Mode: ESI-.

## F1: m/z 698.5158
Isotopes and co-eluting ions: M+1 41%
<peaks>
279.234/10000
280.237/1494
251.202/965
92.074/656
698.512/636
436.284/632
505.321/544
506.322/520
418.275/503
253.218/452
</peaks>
Ion C39H73NO7P-, likely [M-H]- of C39H74NO7P; structure open. Class: Glycerophospholipids. Eluted at 14.2 min. Collision energy 24.
Assigned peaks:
- 698.512: precursor
- 436.284: C21H43NO6P-
- 418.275: C21H41NO5P-
- 279.234: C18H31O2-
- 253.218: C16H29O2-
- 251.202: C16H27O2-

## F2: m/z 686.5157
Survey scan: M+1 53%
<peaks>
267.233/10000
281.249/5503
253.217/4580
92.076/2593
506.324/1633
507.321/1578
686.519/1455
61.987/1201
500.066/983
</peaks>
Composition C38H73NO7P-; not identified further. Class: Glycerophospholipids. Eluted at 14.3 min. Collision energy 24.
Assigned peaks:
- 686.519: precursor
- 281.249: C18H33O2-
- 267.233: C17H31O2-
- 253.217: C16H29O2-

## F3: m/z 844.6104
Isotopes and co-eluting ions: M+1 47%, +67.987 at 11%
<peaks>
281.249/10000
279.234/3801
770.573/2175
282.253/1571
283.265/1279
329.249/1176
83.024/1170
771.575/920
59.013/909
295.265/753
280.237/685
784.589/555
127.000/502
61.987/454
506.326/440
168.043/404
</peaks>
Ion C46H87NO10P-, likely [M+CH3COO]- of C44H84NO8P; structure open. Class: Glycerophospholipids. Eluted at 14.5 min. Collision energy 24.
Assigned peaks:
- 784.589: C44H83NO8P- (loss of C2H4O2)
- 770.573: C43H81NO8P- (loss of C3H6O2)
- 506.326: C25H49NO7P-
- 329.249: C22H33O2-
- 295.265: C19H35O2-
- 283.265: C18H35O2-
- 281.249: C18H33O2-
- 279.234: C18H31O2-
- 168.043: C4H11NO4P-

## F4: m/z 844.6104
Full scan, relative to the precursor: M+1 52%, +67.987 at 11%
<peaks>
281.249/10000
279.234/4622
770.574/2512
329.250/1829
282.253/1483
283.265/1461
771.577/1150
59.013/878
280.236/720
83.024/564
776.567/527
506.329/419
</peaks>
Head-group and chain ions give phosphatidylcholine: PC 18:1_18:1, C44H84NO8P, [M+CH3COO]-. Double-bond positions are not determined. Eluted at 14.3 min. Collision energy 24.
Assigned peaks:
- 770.574: C43H81NO8P- (loss of C3H6O2)
- 329.250: C22H33O2-
- 283.265: C18H35O2-
- 281.249: C18H33O2-
- 279.234: C18H31O2-

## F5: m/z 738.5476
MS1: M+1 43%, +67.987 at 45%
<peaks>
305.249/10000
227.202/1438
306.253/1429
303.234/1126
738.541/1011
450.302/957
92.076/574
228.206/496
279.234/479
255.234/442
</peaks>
Ion C42H77NO7P-, likely [M-H]- of C42H78NO7P; structure open. Class: Glycerophospholipids. Eluted at 14.2 min. Collision energy 24.
Assigned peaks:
- 738.541: precursor
- 305.249: C20H33O2-
- 303.234: C20H31O2-
- 279.234: C18H31O2-
- 255.234: C16H31O2-
- 227.202: C14H27O2-

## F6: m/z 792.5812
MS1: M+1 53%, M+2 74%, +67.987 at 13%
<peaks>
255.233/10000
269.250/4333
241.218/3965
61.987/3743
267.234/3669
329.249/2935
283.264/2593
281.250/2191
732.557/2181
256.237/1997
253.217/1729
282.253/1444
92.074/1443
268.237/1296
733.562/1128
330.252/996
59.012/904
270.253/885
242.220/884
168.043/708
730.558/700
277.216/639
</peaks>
Lipid: PC 33:0 (C41H82NO8P, [M+HCOO]-). Eluted at 14.6 min. Collision energy 24.
Assigned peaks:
- 732.557: C40H79NO8P- (loss of C2H4O2)
- 329.249: C22H33O2-
- 283.264: C18H35O2-
- 281.250: C18H33O2-
- 269.250: C17H33O2-
- 267.234: C17H31O2-
- 255.233: C16H31O2-
- 253.217: C16H29O2-
- 241.218: C15H29O2-
- 168.043: C4H11NO4P-

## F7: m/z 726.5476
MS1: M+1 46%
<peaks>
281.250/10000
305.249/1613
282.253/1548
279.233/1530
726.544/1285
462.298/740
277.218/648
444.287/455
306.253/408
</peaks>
Lipid PE O-36:3 (C41H78NO7P, [M-H]-); chains and positions are not fixed. Eluted at 14.5 min. Collision energy 24.
Assigned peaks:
- 726.544: precursor
- 305.249: C20H33O2-
- 281.250: C18H33O2-
- 279.233: C18H31O2-
- 277.218: C18H29O2-

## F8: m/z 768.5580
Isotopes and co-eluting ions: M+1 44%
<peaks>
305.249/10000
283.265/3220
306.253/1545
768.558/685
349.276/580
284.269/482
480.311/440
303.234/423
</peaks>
[M-H]- of PE 18:0_20:3, C43H80NO8P (rule-based lipid annotation). Eluted at 14.4 min. Collision energy 24.
Assigned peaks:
- 768.558: precursor
- 480.311: C23H47NO7P-
- 349.276: C22H37O3-
- 305.249: C20H33O2-
- 303.234: C20H31O2-
- 283.265: C18H35O2-

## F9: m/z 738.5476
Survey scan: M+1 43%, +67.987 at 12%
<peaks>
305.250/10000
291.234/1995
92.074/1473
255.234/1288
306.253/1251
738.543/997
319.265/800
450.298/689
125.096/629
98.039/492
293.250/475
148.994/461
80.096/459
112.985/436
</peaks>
Ion C42H77NO7P-, likely [M-H]- of C42H78NO7P; structure open. Class: Glycerophospholipids. Eluted at 14.6 min. Collision energy 24.
Assigned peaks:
- 738.543: precursor
- 319.265: C21H35O2-
- 305.250: C20H33O2-
- 291.234: C19H31O2-
- 255.234: C16H31O2-
- 125.096: C8H13O-

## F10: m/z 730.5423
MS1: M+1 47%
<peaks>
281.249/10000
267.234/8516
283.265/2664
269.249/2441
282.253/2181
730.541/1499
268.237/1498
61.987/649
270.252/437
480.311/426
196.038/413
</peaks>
PE 35:1, C40H78NO8P, [M-H]-; phosphatidylethanolamine by its class-specific fragments. Only the total of carbons and double bonds is known. Eluted at 14.6 min. Collision energy 24.
Assigned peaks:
- 480.311: C23H47NO7P-
- 283.265: C18H35O2-
- 281.249: C18H33O2-
- 269.249: C17H33O2-
- 267.234: C17H31O2-
- 196.038: C5H11NO5P-

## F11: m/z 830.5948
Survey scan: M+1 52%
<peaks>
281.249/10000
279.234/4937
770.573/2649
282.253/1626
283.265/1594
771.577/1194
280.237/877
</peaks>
[M+HCOO]- of PC 18:1_18:1, C44H84NO8P (rule-based lipid annotation). Double-bond positions are not determined. Eluted at 14.3 min. Collision energy 24.
Assigned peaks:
- 770.573: C43H81NO8P- (loss of C2H4O2)
- 283.265: C18H35O2-
- 281.249: C18H33O2-
- 279.234: C18H31O2-

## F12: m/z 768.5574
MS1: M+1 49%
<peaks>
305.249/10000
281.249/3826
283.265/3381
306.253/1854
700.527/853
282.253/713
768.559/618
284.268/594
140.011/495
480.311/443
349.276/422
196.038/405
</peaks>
phosphatidylethanolamine; PE 18:0_20:3; C43H80NO8P; [M-H]-. Double-bond positions are not determined. Eluted at 14.6 min. Collision energy 24.
Assigned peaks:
- 768.559: precursor
- 480.311: C23H47NO7P-
- 349.276: C22H37O3-
- 305.249: C20H33O2-
- 283.265: C18H35O2-
- 281.249: C18H33O2-
- 196.038: C5H11NO5P-

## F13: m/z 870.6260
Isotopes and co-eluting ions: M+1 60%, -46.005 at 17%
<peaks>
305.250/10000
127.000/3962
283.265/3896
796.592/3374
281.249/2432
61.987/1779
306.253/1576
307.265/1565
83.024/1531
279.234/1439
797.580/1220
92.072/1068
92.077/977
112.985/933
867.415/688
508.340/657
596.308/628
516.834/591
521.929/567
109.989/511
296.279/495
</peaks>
PC 38:3, C46H86NO8P, [M+CH3COO]-; phosphatidylcholine by its class-specific fragments. Eluted at 14.4 min. Collision energy 24.
Assigned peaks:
- 307.265: C20H35O2-
- 305.250: C20H33O2-
- 283.265: C18H35O2-
- 281.249: C18H33O2-
- 279.234: C18H31O2-
- 109.989: C4NO3-
- 92.072: C3H10NO2-

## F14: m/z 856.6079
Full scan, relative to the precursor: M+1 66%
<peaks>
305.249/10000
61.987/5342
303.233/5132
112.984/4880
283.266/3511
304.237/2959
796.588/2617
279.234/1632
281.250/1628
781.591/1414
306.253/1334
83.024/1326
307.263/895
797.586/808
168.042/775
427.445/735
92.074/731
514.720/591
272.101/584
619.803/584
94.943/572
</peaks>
phosphatidylcholine; PC 18:0_20:3; C46H86NO8P; [M+HCOO]-. Eluted at 14.6 min. Collision energy 24.
Assigned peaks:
- 796.588: C45H83NO8P- (loss of C2H4O2)
- 305.249: C20H33O2-
- 303.233: C20H31O2-
- 283.266: C18H35O2-
- 281.250: C18H33O2-
- 279.234: C18H31O2-

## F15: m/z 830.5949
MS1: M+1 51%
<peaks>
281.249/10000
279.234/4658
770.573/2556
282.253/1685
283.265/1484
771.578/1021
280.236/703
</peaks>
Head-group and chain ions give phosphatidylcholine: PC 18:1_18:1, C44H84NO8P, [M+HCOO]-. Eluted at 14.4 min. Collision energy 24.
Assigned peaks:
- 770.573: C43H81NO8P- (loss of C2H4O2)
- 283.265: C18H35O2-
- 281.249: C18H33O2-
- 279.234: C18H31O2-

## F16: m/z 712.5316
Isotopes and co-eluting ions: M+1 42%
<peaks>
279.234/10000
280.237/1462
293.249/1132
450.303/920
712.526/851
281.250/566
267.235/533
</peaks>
Ion C40H75NO7P-, likely [M-H]- of C40H76NO7P; structure open. Class: Glycerophospholipids. Eluted at 14.3 min. Collision energy 24.
Assigned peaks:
- 712.526: precursor
- 293.249: C19H33O2-
- 279.234: C18H31O2-

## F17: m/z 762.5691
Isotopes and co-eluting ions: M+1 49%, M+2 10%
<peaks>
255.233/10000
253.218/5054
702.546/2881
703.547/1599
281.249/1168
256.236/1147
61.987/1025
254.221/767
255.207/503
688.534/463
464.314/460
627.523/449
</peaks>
Composition C41H81NO9P-; not identified further. Class: Glycerophospholipids. Eluted at 14.5 min. Collision energy 24.
Assigned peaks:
- 702.546: C39H77NO7P- (loss of C2H4O2)
- 281.249: C18H33O2-
- 255.233: C16H31O2-
- 253.218: C16H29O2-

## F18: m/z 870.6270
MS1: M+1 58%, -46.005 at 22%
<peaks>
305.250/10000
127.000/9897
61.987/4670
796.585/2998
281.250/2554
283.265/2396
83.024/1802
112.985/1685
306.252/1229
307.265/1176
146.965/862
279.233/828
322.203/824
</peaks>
PC 38:3, C46H86NO8P, [M+CH3COO]-; phosphatidylcholine by its class-specific fragments. Eluted at 14.5 min. Collision energy 24.
Assigned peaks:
- 322.203: C18H28NO4-
- 307.265: C20H35O2-
- 305.250: C20H33O2-
- 283.265: C18H35O2-
- 281.250: C18H33O2-
- 279.233: C18H31O2-

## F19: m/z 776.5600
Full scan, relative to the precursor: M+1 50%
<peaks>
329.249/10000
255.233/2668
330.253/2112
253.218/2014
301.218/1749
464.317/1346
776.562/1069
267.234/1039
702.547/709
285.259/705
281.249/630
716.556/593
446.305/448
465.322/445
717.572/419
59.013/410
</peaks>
Ion C45H79NO7P-, likely [M-H]- of C45H80NO7P; structure open. Class: Glycerophospholipids. Eluted at 14.6 min. Collision energy 24.
Assigned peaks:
- 776.562: precursor
- 464.317: C23H47NO6P-
- 446.305: C23H45NO5P-
- 329.249: C22H33O2-
- 301.218: C20H29O2-
- 285.259: C21H33-
- 281.249: C18H33O2-
- 267.234: C17H31O2-
- 255.233: C16H31O2-
- 253.218: C16H29O2-

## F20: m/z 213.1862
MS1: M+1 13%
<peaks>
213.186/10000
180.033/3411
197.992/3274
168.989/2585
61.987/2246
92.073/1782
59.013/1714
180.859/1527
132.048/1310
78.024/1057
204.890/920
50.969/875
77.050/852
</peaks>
No annotation. Eluted at 14.2 min. Collision energy 24.

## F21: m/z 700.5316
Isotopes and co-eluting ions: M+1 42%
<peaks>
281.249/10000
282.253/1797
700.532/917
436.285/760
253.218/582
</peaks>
Composition C39H75NO7P-; not identified further. Class: Glycerophospholipids. Eluted at 14.6 min. Collision energy 24.
Assigned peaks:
- 700.532: precursor
- 436.285: C21H43NO6P-
- 281.249: C18H33O2-
- 253.218: C16H29O2-

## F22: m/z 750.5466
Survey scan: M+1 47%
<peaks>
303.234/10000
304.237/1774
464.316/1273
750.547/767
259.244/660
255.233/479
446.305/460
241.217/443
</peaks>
Ion C43H77NO7P-, likely [M-H]- of C43H78NO7P; structure open. Class: Glycerophospholipids. Eluted at 14.5 min. Collision energy 24.
Assigned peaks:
- 750.547: precursor
- 464.316: C23H47NO6P-
- 446.305: C23H45NO5P-
- 303.234: C20H31O2-
- 259.244: C19H31-
- 255.233: C16H31O2-
- 241.217: C15H29O2-

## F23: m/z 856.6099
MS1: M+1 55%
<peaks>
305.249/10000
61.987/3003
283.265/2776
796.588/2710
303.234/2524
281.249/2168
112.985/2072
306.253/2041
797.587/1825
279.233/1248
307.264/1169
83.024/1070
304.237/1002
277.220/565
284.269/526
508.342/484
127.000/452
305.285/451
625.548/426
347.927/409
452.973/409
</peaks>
[M+HCOO]- of PC 38:3, C46H86NO8P (rule-based lipid annotation). Eluted at 14.4 min. Collision energy 24.
Assigned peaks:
- 796.588: C45H83NO8P- (loss of C2H4O2)
- 508.342: C25H51NO7P-
- 307.264: C20H35O2-
- 305.285: C21H37O-
- 305.249: C20H33O2-
- 303.234: C20H31O2-
- 283.265: C18H35O2-
- 281.249: C18H33O2-
- 279.233: C18H31O2-

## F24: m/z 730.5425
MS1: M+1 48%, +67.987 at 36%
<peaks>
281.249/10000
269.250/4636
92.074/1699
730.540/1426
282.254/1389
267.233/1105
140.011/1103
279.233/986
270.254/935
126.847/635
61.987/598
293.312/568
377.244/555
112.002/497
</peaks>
Lipid: PE 17:0_18:1 (C40H78NO8P, [M-H]-). Chain lengths come from the fragments; sn-positions and double-bond positions are open. Eluted at 14.2 min. Collision energy 24.
Assigned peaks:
- 730.540: precursor
- 281.249: C18H33O2-
- 279.233: C18H31O2-
- 269.250: C17H33O2-
- 267.233: C17H31O2-
- 140.011: C6H4O4-•

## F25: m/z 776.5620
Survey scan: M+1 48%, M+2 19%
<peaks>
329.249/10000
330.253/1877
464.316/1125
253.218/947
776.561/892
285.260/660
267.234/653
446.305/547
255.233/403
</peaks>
Composition C45H79NO7P-; not identified further. Class: Glycerophospholipids. Eluted at 14.4 min. Collision energy 24.
Assigned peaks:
- 776.561: precursor
- 464.316: C23H47NO6P-
- 446.305: C23H45NO5P-
- 329.249: C22H33O2-
- 285.260: C21H33-
- 267.234: C17H31O2-
- 255.233: C16H31O2-
- 253.218: C16H29O2-

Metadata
Source: Homo sapiens
Instrument: Thermo Q Exactive Orbitrap
Sample: strain: THP1; genotype: IFITM3 overexpression; material: cultured cells; chromatography: Reversed phase; ACQUITY UPLC HSS T3 (150 x 2.1mm,1.8um); group: THP1 Oe-IFITM3
Project: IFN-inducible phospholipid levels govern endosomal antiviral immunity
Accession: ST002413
